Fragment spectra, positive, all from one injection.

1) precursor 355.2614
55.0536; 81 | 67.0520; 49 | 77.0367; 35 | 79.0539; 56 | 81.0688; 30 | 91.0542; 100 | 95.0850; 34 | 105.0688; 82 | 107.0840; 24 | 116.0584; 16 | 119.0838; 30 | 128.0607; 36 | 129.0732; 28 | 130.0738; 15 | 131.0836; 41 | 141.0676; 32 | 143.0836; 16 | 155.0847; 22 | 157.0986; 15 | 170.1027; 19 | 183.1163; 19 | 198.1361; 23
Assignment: Composition C24H35O2+; not identified further. Another ion of the same compound would help confirm this. RT = 115 s.
Peaks:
55.0536 = C4H7+
77.0367 = C6H5+
79.0539 = C6H7+
81.0688 = C6H9+
91.0542 = C7H7+
95.0850 = C7H11+
105.0688 = C8H9+
107.0840 = C8H11+
119.0838 = C9H11+
131.0836 = C10H11+
143.0836 = C11H11+
155.0847 = C12H11+
183.1163 = C14H15+

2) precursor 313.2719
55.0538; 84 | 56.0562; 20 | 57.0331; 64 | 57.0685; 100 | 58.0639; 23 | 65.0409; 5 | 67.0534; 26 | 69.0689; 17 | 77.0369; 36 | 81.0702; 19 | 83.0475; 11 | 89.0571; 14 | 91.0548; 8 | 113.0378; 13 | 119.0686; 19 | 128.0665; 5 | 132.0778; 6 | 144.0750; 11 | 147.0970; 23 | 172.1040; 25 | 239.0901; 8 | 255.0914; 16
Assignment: Composition C19H37O3+; not identified further. RT = 165 s.
Structure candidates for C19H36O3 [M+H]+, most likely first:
Glycidyl Palmitate, CCCCCCCCCCCCCCCC(=O)OCC1CO1 (0.09)
other (0.91)
Peaks:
55.0538 = C4H7+
57.0331 = C3H5O+
57.0685 = C4H9+
67.0534 = C5H7+
69.0689 = C5H9+
77.0369 = C6H5+
81.0702 = C6H9+
83.0475 = C5H7O+
91.0548 = C7H7+
119.0686 = C5H11O3+

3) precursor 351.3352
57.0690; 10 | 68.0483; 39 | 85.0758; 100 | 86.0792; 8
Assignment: Ion C22H43N2O+, likely [M+H]+ of C22H42N2O; structure open. RT = 181 s.
Peaks:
57.0690 = C4H9+
68.0483 = C4H6N+
85.0758 = C4H9N2+

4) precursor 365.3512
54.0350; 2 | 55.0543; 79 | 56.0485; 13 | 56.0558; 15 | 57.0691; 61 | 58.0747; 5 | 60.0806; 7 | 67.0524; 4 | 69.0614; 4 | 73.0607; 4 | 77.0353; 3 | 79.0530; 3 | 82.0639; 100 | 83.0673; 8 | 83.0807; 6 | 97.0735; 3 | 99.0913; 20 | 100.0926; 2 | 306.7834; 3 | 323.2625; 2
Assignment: Ion C23H45N2O+, likely [M+H]+ of C23H44N2O; structure open. RT = 182 s.
Structure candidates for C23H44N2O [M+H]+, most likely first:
N-(cyclopentylideneamino)octadecanamide, CCCCCCCCCCCCCCCCCC(=O)NN=C1CCCC1 (0.13)
other (0.87)
Peaks:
55.0543 = C4H7+
56.0485 = C3H6N+
57.0691 = C4H9+
60.0806 = C3H10N+
67.0524 = C5H7+
82.0639 = C5H8N+
99.0913 = C5H11N2+

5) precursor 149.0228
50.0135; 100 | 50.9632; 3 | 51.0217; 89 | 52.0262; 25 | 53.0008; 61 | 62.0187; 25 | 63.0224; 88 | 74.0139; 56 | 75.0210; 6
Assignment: Composition C8H5O3+; not identified further. RT = 185 s.
Peaks:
51.0217 = C4H3+ (C4H2O3 lost)
53.0008 = C3HO+ (C5H4O2 lost)
63.0224 = C5H3+ (C3H2O3 lost)

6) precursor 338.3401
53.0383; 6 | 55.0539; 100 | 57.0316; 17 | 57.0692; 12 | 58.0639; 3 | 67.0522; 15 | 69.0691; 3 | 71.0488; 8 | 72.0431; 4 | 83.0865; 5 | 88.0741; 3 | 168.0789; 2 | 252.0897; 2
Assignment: Composition C22H44NO+; not identified further. RT = 191 s.
Peaks:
53.0383 = C4H5+
55.0539 = C4H7+
57.0692 = C4H9+
71.0488 = C4H7O+
83.0865 = C6H11+

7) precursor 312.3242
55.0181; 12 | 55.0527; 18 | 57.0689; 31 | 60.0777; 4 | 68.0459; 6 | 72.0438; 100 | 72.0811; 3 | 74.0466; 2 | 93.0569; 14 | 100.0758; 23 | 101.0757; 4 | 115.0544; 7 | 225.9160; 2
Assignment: Ion C20H42NO+, likely [M+H]+ of C20H41NO; structure open. Likely class: Fatty Acyls. RT = 209 s.
Peaks:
55.0181 = C3H3O+
55.0527 = C4H7+
57.0689 = C4H9+
72.0438 = C3H6NO+
100.0758 = C5H10NO+

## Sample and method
Organism or sample type: Antarctic bacteria
Acquired on: Agilent QTOF
Medium: CGA
Dataset: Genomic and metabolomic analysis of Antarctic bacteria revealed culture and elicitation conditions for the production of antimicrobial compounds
